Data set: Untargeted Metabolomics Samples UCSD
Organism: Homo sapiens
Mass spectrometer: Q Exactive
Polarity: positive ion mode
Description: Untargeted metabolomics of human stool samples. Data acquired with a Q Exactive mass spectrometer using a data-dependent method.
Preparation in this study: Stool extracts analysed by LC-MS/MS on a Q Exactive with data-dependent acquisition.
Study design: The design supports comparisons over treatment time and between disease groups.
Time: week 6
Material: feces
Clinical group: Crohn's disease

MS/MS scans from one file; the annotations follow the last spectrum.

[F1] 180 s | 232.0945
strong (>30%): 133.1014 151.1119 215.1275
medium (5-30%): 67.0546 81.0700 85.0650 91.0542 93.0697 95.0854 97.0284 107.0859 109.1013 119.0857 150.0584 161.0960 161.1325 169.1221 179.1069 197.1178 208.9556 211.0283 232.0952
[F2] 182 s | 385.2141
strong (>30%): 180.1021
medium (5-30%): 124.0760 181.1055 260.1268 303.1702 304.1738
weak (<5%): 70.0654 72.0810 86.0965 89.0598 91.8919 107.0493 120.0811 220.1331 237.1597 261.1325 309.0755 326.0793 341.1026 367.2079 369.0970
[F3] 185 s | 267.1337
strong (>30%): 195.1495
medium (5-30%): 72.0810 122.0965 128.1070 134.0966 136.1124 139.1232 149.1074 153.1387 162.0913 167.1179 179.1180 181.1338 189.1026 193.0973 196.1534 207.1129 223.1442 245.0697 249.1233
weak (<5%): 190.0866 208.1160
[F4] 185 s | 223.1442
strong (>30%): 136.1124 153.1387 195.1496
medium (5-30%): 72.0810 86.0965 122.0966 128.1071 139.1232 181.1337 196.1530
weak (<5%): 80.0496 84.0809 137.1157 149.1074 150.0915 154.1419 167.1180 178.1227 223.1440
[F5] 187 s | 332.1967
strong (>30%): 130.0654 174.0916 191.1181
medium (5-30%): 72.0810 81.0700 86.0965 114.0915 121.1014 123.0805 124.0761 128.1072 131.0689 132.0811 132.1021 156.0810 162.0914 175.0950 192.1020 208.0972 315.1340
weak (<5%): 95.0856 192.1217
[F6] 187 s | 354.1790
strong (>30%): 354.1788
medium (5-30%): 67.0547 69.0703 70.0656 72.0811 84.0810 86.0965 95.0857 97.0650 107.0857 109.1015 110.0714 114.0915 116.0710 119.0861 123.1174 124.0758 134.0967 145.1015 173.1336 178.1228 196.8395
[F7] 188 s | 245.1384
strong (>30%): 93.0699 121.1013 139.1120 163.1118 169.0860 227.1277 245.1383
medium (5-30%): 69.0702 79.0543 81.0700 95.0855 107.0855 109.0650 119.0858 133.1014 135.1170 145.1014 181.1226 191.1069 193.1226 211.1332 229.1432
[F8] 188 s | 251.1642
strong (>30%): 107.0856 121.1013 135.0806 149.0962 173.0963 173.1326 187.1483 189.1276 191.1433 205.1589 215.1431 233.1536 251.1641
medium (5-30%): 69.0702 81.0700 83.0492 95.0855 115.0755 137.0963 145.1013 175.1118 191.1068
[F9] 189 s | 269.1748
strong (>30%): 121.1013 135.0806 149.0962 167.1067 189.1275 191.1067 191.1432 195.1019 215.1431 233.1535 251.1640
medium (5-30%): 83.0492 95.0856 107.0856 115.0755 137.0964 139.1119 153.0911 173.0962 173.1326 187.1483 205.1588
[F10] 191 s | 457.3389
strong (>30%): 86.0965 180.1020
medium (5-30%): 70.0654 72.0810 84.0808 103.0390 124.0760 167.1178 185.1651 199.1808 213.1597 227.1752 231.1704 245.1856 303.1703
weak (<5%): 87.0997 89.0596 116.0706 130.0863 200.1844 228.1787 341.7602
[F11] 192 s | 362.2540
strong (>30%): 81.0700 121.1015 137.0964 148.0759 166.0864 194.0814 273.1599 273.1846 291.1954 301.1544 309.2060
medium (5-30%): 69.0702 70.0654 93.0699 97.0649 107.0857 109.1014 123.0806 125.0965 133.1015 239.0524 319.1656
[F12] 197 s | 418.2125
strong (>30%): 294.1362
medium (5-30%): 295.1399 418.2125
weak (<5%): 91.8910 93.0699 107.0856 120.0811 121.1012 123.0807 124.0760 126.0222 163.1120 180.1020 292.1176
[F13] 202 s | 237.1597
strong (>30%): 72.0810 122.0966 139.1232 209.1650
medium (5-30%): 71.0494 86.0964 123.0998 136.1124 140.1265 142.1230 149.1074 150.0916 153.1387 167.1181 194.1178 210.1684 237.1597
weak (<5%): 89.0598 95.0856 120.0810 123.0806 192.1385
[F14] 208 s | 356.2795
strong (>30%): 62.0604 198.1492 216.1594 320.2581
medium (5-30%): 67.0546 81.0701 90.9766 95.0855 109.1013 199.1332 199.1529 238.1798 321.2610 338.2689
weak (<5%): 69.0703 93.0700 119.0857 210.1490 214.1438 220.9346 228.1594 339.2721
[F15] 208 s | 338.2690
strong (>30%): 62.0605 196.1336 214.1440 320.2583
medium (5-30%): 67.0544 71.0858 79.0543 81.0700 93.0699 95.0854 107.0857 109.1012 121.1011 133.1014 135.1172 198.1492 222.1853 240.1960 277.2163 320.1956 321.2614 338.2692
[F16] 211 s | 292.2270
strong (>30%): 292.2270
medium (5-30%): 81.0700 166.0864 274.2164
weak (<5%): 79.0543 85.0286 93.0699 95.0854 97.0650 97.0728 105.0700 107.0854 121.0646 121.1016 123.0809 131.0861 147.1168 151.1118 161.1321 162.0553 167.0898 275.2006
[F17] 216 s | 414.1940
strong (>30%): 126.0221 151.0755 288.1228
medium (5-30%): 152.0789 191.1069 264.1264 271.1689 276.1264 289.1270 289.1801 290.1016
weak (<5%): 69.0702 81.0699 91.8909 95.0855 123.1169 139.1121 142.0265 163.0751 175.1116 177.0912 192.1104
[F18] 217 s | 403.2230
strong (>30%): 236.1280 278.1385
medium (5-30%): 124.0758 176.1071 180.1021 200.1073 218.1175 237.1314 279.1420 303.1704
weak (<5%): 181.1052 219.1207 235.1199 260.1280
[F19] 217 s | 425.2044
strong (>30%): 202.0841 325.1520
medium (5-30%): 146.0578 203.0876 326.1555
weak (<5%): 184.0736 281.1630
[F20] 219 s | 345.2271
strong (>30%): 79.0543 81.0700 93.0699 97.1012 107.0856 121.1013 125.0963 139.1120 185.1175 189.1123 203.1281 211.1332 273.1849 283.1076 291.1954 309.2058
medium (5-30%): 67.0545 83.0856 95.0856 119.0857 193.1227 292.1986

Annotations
F1 (232.0945): The ion is C11H15NNaO3+. This ion alone may not settle the call. (p = 0.96).
Assigned peaks: 67.0546 C5H7+; 81.0700 C6H9+; 85.0650 C5H9O+; 91.0542 C7H7+; 93.0697 C7H9+; 95.0854 C7H11+; 97.0284 C5H5O2+; 107.0859 C8H11+; 109.1013 C8H13+; 119.0857 C9H11+; 133.1014 C10H13+ loss of CH2NNaO3; 151.1119 C10H15O+ loss of CNNaO2; 161.0960 C11H13O+ loss of H2NNaO2; 179.1069 C11H15O2+ loss of NNaO; 232.0952 C11H15NNaO3+ precursor
F2 (385.2141): The ion is C22H29N2O4+.
Assigned peaks: 72.0810 C4H10N+; 124.0760 C7H10NO+; 180.1021 C10H14NO2+; 220.1331 C13H18NO2+; 237.1597 C13H21N2O2+; 303.1702 C17H23N2O3+ loss of C5H6O
F3 (267.1337): C13H19N2O4+; most likely C13H18N2O4 as [M+H]+. No structure assigned.
Assigned peaks: 72.0810 C4H10N+; 122.0965 C8H12N+; 128.1070 C7H14NO+; 134.0966 C9H12N+; 136.1124 C9H14N+; 139.1232 C8H15N2+; 149.1074 C9H13N2+; 153.1387 C9H17N2+; 162.0913 C10H12NO+; 167.1179 C9H15N2O+; 179.1180 C10H15N2O+ loss of C3H4O3; 181.1338 C10H17N2O+ loss of C3H2O3; 189.1026 C11H13N2O+ loss of C2H6O3; 190.0866 C11H12NO2+ loss of C2H7NO2; 193.0973 C10H13N2O2+ loss of C3H6O2; 195.1495 C11H19N2O+ loss of C2O3; 207.1129 C11H15N2O2+ loss of C2H4O2; 223.1442 C12H19N2O2+ loss of CO2; 249.1233 C13H17N2O3+ loss of H2O
Possible structures for C13H18N2O4 [M+H]+ (probability): CC(=O)NCCCCCn1c(C=O)ccc1C(=O)O (in silico), p=0.13; CC(=O)NCCCCC1=C(C(=O)O)N2C(=O)CC2C1, p=0.04; CC(=O)NCCCCCn1cccc1C(=O)C(=O)O (in silico), p=0.03; not listed, p=0.80
F4 (223.1442): The ion is C12H19N2O2+. Likely class: Organooxygen compounds.
Assigned peaks: 72.0810 C4H10N+; 86.0965 C5H12N+; 122.0966 C8H12N+; 128.1071 C7H14NO+ loss of C5H5NO; 136.1124 C9H14N+ loss of C3H5NO2; 139.1232 C8H15N2+ loss of C4H4O2; 153.1387 C9H17N2+ loss of C3H2O2; 181.1337 C10H17N2O+ loss of C2H2O; 195.1496 C11H19N2O+ loss of CO; 223.1440 C12H19N2O2+ precursor
F5 (332.1967): C18H26N3O3+; most likely C18H25N3O3 as [M+H]+. No structure assigned. Likely class: Carboxylic acids and derivatives.
Assigned peaks: 72.0810 C4H10N+; 81.0700 C6H9+; 86.0965 C5H12N+; 95.0856 C7H11+; 114.0915 C6H12NO+; 121.1014 C9H13+; 123.0805 C8H11O+; 124.0761 C7H10NO+; 128.1072 C7H14NO+; 130.0654 C9H8N+; 132.0811 C9H10N+; 132.1021 C6H14NO2+; 156.0810 C11H10N+; 162.0914 C10H12NO+; 174.0916 C11H12NO+; 191.1181 C11H15N2O+; 192.1020 C11H14NO2+; 208.0972 C11H14NO3+
Possible structures for C18H25N3O3 [M+H]+ (probability): CC(=O)NC(C(=O)NC(CO)Cc1c[nH]c2ccccc12)C(C)C (in silico), p=0.19; not listed, p=0.81
F6 (354.1790): C18H25N3NaO3+; most likely C18H25N3O3 as [M+Na]+. No structure assigned. Likely class: Carboxylic acids and derivatives. This ion alone may not settle the call.
Assigned peaks: 67.0547 C5H7+; 69.0703 C5H9+; 70.0656 C4H8N+; 72.0811 C4H10N+; 84.0810 C5H10N+; 86.0965 C5H12N+; 95.0857 C7H11+; 97.0650 C6H9O+; 107.0857 C8H11+; 109.1015 C8H13+; 110.0714 C5H8N3+; 114.0915 C6H12NO+; 116.0710 C5H10NO2+; 119.0861 C9H11+; 123.1174 C9H15+; 124.0758 C7H10NO+; 134.0967 C9H12N+; 145.1015 C11H13+; 173.1336 C13H17+; 178.1228 C11H16NO+; 354.1788 C18H25N3NaO3+ precursor
F7 (245.1384): Formula only (level 4): ion C12H21O5+; adduct uncertain.
Assigned peaks: 69.0702 C5H9+; 79.0543 C6H7+; 81.0700 C6H9+; 93.0699 C7H9+; 95.0855 C7H11+; 107.0855 C8H11+; 109.0650 C7H9O+; 119.0858 C9H11+; 121.1013 C9H13+; 133.1014 C10H13+; 135.1170 C10H15+; 139.1120 C9H15O+; 145.1014 C11H13+; 163.1118 C11H15O+ loss of CH6O4; 169.0860 C9H13O3+ loss of C3H8O2; 181.1226 C11H17O2+ loss of CH2O2 + H2O; 191.1069 C12H15O2+ loss of 3 H2O; 227.1277 C12H19O4+ loss of H2O; 245.1383 C12H21O5+ precursor
F8 (251.1642): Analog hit: 5-hydroxyculmorin | CC1(C)C(O)CCC2(C)C3C(O)CC2(C)C(O)C31 | [M+H-H2O]+ | delta +13.9793 | +O -H2. 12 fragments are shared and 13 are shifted. Ion formula C15H23O3+. Treat the relationship as a lead only. Possibly an in-source product of F9.
Assigned peaks: 69.0702 C5H9+; 81.0700 C6H9+; 83.0492 C5H7O+; 95.0855 C7H11+; 107.0856 C8H11+; 121.1013 C9H13+; 135.0806 C9H11O+; 137.0963 C9H13O+; 145.1013 C11H13+; 149.0962 C10H13O+; 173.0963 C12H13O+ loss of C3H10O2; 173.1326 C13H17+ loss of C2H6O3; 175.1118 C12H15O+ loss of C3H8O2; 189.1276 C13H17O+ loss of C2H6O2; 191.1433 C13H19O+ loss of C2H4O2; 205.1589 C14H21O+ loss of CH2O2; 215.1431 C15H19O+ loss of 2 H2O; 233.1536 C15H21O2+ loss of H2O; 251.1641 C15H23O3+ precursor
F9 (269.1748): C15H25O4+; most likely C15H24O4 as [M+H]+. No structure assigned.
Assigned peaks: 83.0492 C5H7O+; 95.0856 C7H11+; 107.0856 C8H11+; 115.0755 C6H11O2+; 121.1013 C9H13+; 135.0806 C9H11O+; 137.0964 C9H13O+; 139.1119 C9H15O+; 149.0962 C10H13O+; 153.0911 C9H13O2+; 167.1067 C10H15O2+; 173.0962 C12H13O+ loss of C3H12O3; 173.1326 C13H17+ loss of C2H8O4; 187.1483 C14H19+ loss of CH6O4; 189.1275 C13H17O+ loss of C2H8O3; 191.1067 C12H15O2+ loss of C3H10O2; 191.1432 C13H19O+ loss of C2H6O3; 195.1019 C11H15O3+ loss of C4H10O; 205.1588 C14H21O+ loss of CH2O2 + H2O; 215.1431 C15H19O+ loss of 3 H2O; 233.1535 C15H21O2+ loss of 2 H2O; 251.1640 C15H23O3+ loss of H2O
F10 (457.3389): C23H45N4O5+; most likely C23H44N4O5 as [M+H]+. No structure assigned. (p = 0.97).
Assigned peaks: 70.0654 C4H8N+; 72.0810 C4H10N+; 84.0808 C5H10N+; 86.0965 C5H12N+; 103.0390 C4H7O3+; 116.0706 C5H10NO2+; 124.0760 C7H10NO+; 130.0863 C6H12NO2+; 167.1178 C9H15N2O+; 180.1020 C10H14NO2+; 185.1651 C10H21N2O+; 199.1808 C11H23N2O+; 213.1597 C11H21N2O2+; 227.1752 C12H23N2O2+; 231.1704 C11H23N2O3+; 245.1856 C12H25N2O3+
F11 (362.2540): The ion is C18H36NO6+. (p = 0.99).
Assigned peaks: 69.0702 C5H9+; 81.0700 C6H9+; 93.0699 C7H9+; 97.0649 C6H9O+; 107.0857 C8H11+; 109.1014 C8H13+; 121.1015 C9H13+; 123.0806 C8H11O+; 125.0965 C8H13O+; 133.1015 C10H13+; 137.0964 C9H13O+; 166.0864 C9H12NO2+; 194.0814 C10H12NO3+; 273.1846 C18H25O2+ loss of H11NO4; 291.1954 C18H27O3+ loss of H9NO3; 309.2060 C18H29O4+ loss of 2 H2O + NH3
F12 (418.2125): No confident match or formula.
F13 (237.1597): Best ion formula, uncertain: C13H21N2O2+.
Assigned peaks: 71.0494 C4H7O+; 72.0810 C4H10N+; 86.0964 C5H12N+; 120.0810 C8H10N+; 122.0966 C8H12N+; 123.0806 C8H11O+; 136.1124 C9H14N+; 139.1232 C8H15N2+ loss of C5H6O2; 142.1230 C8H16NO+ loss of C5H5NO; 149.1074 C9H13N2+ loss of C4H8O2; 150.0916 C9H12NO+ loss of C4H9NO; 153.1387 C9H17N2+ loss of C4H4O2; 167.1181 C9H15N2O+ loss of C4H6O; 194.1178 C11H16NO2+ loss of C2H5N; 209.1650 C12H21N2O+ loss of CO; 237.1597 C13H21N2O2+ precursor
F14 (356.2795): C20H38NO4+; most likely C20H37NO4 as [M+H]+. No structure assigned. Likely class: Organonitrogen compounds.
Assigned peaks: 62.0604 C2H8NO+; 67.0546 C5H7+; 81.0701 C6H9+; 93.0700 C7H9+; 95.0855 C7H11+; 109.1013 C8H13+; 119.0857 C9H11+; 198.1492 C11H20NO2+; 199.1332 C11H19O3+; 210.1490 C12H20NO2+; 214.1438 C11H20NO3+; 216.1594 C11H22NO3+; 228.1594 C12H22NO3+; 238.1798 C14H24NO2+; 320.2581 C20H34NO2+ loss of 2 H2O; 338.2689 C20H36NO3+ loss of H2O
F15 (338.2690): The ion is C20H36NO3+.
Assigned peaks: 62.0605 C2H8NO+; 67.0544 C5H7+; 71.0858 C5H11+; 79.0543 C6H7+; 81.0700 C6H9+; 93.0699 C7H9+; 95.0854 C7H11+; 107.0857 C8H11+; 109.1012 C8H13+; 121.1011 C9H13+; 133.1014 C10H13+; 135.1172 C10H15+; 196.1336 C11H18NO2+; 198.1492 C11H20NO2+; 214.1440 C11H20NO3+; 222.1853 C14H24NO+; 240.1960 C14H26NO2+ loss of C6H10O; 277.2163 C18H29O2+ loss of C2H7NO; 320.2583 C20H34NO2+ loss of H2O; 338.2692 C20H36NO3+ precursor
F16 (292.2270): The ion is C18H30NO2+.
Assigned peaks: 79.0543 C6H7+; 81.0700 C6H9+; 85.0286 C4H5O2+; 93.0699 C7H9+; 95.0854 C7H11+; 97.0650 C6H9O+; 105.0700 C8H9+; 107.0854 C8H11+; 121.0646 C8H9O+; 121.1016 C9H13+; 123.0809 C8H11O+; 131.0861 C10H11+; 147.1168 C11H15+; 151.1118 C10H15O+; 161.1321 C12H17+; 166.0864 C9H12NO2+; 274.2164 C18H28NO+ loss of H2O; 275.2006 C18H27O2+ loss of NH3; 292.2270 C18H30NO2+ precursor
F17 (414.1940): C20H32NO6S+; most likely C20H31NO6S as [M+H]+. No structure assigned. Likely class: Benzopyrans.
Assigned peaks: 81.0699 C6H9+; 95.0855 C7H11+; 126.0221 C2H8NO3S+; 151.0755 C9H11O2+; 191.1069 C12H15O2+; 264.1264 C11H22NO4S+; 271.1689 C18H23O2+; 276.1264 C12H22NO4S+; 289.1801 C18H25O3+
Possible structures for C20H31NO6S [M+H]+ (probability): Cc1c(O)cc2c(c1C)OC(C)(CCCC(C)C(=O)NCCS(=O)(=O)O)CC2 (in silico), p=0.23; not listed, p=0.77
F18 (403.2230): C22H31N2O5+; most likely C22H30N2O5 as [M+H]+. No structure assigned. Likely class: Carboxylic acids and derivatives. This ion alone may not settle the call. (p = 0.90).
Assigned peaks: 124.0758 C7H10NO+; 176.1071 C11H14NO+; 180.1021 C10H14NO2+; 200.1073 C13H14NO+; 218.1175 C13H16NO2+; 236.1280 C13H18NO3+; 278.1385 C15H20NO4+; 303.1704 C17H23N2O3+
F19 (425.2044): C22H30N2NaO5+; most likely C22H30N2O5 as [M+Na]+. No structure assigned. Likely class: Carboxylic acids and derivatives. (p = 0.97).
Assigned peaks: 146.0578 C7H9NNaO+; 202.0841 C10H13NNaO2+; 281.1630 C16H22N2NaO+; 325.1520 C17H22N2NaO3+
F20 (345.2271): C18H33O6+; most likely C18H32O6 as [M+H]+. No structure assigned. (p = 0.98).
Assigned peaks: 67.0545 C5H7+; 79.0543 C6H7+; 81.0700 C6H9+; 83.0856 C6H11+; 93.0699 C7H9+; 95.0856 C7H11+; 97.1012 C7H13+; 107.0856 C8H11+; 119.0857 C9H11+; 121.1013 C9H13+; 125.0963 C8H13O+; 139.1120 C9H15O+; 185.1175 C10H17O3+; 189.1123 C9H17O4+; 203.1281 C10H19O4+; 211.1332 C12H19O3+; 273.1849 C18H25O2+ loss of H8O4; 291.1954 C18H27O3+ loss of 3 H2O; 309.2058 C18H29O4+ loss of 2 H2O
Possible structures for C18H32O6 [M+H]+ (probability): delta14-9-PhytoF, CCC(O)C=CC(O)C1CC(O)C(CCCCCCCC(=O)O)O1, p=0.13; FA 18:2+4O, CCC(O)C1CC(O)C(C=CC(O)CCCCCCCC(=O)O)O1, p=0.08; delta10-13-PhytoF, CCC1OC(C(O)C=CC(O)CCCCCCCC(=O)O)CC1O, p=0.06; delta14-10-PhytoF, CCC(O)C=CC1OC(C(O)CCCCCCCC(=O)O)CC1O, p=0.04; not listed, p=0.69
